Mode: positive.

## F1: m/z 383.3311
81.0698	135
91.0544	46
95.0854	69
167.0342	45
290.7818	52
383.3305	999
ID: Ion formula C27H43O+; adduct and structure open. Confidence 0.92. tR 5.5 min.
Annotated peaks: 81.0698: C6H9+; 91.0544: C7H7+; 95.0854: C7H11+; 383.3305: C27H43O+ precursor
Chance of each structure for C27H42O [M+H]+: 3,5-cholestadien-7-one, CC(C)CCCC(C)C1CCC2C3C(=O)C=C4C=CCCC4(C)C3CCC12C (0.37); CC(C)CCCC(C)C1CCC2C3C(C=O)=C4C=CCCC4(C)C3CCC12C (0.15); CC(C=O)CCCC(C)C1CCC2C3C=CC4=CCCCC4(C)C3CCC12C (0.07); other (0.41)

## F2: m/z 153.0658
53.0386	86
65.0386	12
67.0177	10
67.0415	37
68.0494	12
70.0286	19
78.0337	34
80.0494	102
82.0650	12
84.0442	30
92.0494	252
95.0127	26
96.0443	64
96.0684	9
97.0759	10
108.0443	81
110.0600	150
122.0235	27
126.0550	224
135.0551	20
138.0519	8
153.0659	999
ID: [M+H]+ of C7H8N2O2. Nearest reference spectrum N1-Methyl-2-pyridone-5-carboxamide, Cn1cc(C(=N)O)ccc1=O; the fit is partial, so an isomer is as likely. Compound class: Pyridines and derivatives. tR 5.5 min.
Annotated peaks: 53.0386: C4H5+; 65.0386: C5H5+ (C2H4N2O2 lost); 68.0494: C4H6N+ (C3H3NO2 lost); 70.0286: C3H4NO+ (C4H5NO lost); 78.0337: C5H4N+ (C2H5NO2 lost); 80.0494: C5H6N+ (C2H3NO2 lost); 82.0650: C5H8N+ (C2HNO2 lost); 84.0442: C4H6NO+ (C3H3NO lost); 92.0494: C6H6N+ (CH3NO2 lost); 108.0443: C6H6NO+ (CH3NO lost); 110.0600: C6H8NO+ (HNCO lost); 122.0235: C6H4NO2+ (CH5N lost); 135.0551: C7H7N2O+ (H2O lost); 153.0659: C7H9N2O2+ precursor

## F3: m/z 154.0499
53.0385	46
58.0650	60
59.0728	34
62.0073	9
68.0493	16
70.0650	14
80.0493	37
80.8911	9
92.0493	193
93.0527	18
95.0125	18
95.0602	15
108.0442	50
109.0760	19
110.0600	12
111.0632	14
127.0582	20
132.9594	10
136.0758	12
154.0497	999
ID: Ion C7H8NO3+, likely [M+H]+ of C7H7NO3; structure open. Confidence 0.95. tR 5.6 min.
Annotated peaks: 53.0385: C4H5+; 68.0493: C4H6N+ (C3H2O3 lost); 70.0650: C4H8N+ (C3O3 lost); 80.0493: C5H6N+ (C2H2O3 lost); 92.0493: C6H6N+ (CH2O3 lost); 95.0125: C5H3O2+ (C2H5NO lost); 108.0442: C6H6NO+ (CH2O2 lost); 110.0600: C6H8NO+ (CO2 lost); 154.0497: C7H8NO3+ precursor

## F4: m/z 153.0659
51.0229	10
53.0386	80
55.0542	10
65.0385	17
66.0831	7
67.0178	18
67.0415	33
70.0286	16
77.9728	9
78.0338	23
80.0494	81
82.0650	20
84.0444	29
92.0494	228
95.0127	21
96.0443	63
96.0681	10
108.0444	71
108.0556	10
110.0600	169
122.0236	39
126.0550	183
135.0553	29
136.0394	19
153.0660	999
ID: Level 3: C7H8N2O2 | [M+H]+ | N1-Methyl-2-pyridone-5-carboxamide or isomer | c1(=O)ccc(C(=N)O)cn1C. Class: Organoheterocyclic compounds > Pyridines and derivatives. tR 5.6 min.
Annotated peaks: 51.0229: C4H3+; 53.0386: C4H5+; 55.0542: C4H7+ (C3H2N2O2 lost); 65.0385: C5H5+ (C2H4N2O2 lost); 70.0286: C3H4NO+ (C4H5NO lost); 78.0338: C5H4N+ (C2H5NO2 lost); 80.0494: C5H6N+ (C2H3NO2 lost); 82.0650: C5H8N+ (C2HNO2 lost); 84.0444: C4H6NO+ (C3H3NO lost); 92.0494: C6H6N+ (CH3NO2 lost); 108.0444: C6H6NO+ (CH3NO lost); 110.0600: C6H8NO+ (HNCO lost); 122.0236: C6H4NO2+ (CH5N lost); 135.0553: C7H7N2O+ (H2O lost); 136.0394: C7H6NO2+ (NH3 lost); 153.0660: C7H9N2O2+ precursor

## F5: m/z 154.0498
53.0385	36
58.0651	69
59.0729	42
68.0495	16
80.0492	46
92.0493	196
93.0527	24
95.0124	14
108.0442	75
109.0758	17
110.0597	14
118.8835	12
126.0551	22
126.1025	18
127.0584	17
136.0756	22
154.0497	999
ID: Ion C7H8NO3+, likely [M+H]+ of C7H7NO3; structure open. Confidence 0.95. tR 5.6 min.
Annotated peaks: 53.0385: C4H5+; 68.0495: C4H6N+ (C3H2O3 lost); 80.0492: C5H6N+ (C2H2O3 lost); 92.0493: C6H6N+ (CH2O3 lost); 95.0124: C5H3O2+ (C2H5NO lost); 108.0442: C6H6NO+ (CH2O2 lost); 110.0597: C6H8NO+ (CO2 lost); 126.0551: C6H8NO2+ (CO lost); 154.0497: C7H8NO3+ precursor

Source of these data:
Instrument: Orbitrap Fusion Lumos
Study design: Bifidobacterium longum was grown for 8 hours with or without a bile salt hydrolase inhibitor (GR-7) and with cholic acid and deoxycholic acid. The study examines how inhibiting bile salt hydrolase changes the metabolome, with media and blank controls.
Sample metadata: method: C18 reverse phase, positive ESI, Orbitrap Fusion Lumos; run type: blank
Dataset: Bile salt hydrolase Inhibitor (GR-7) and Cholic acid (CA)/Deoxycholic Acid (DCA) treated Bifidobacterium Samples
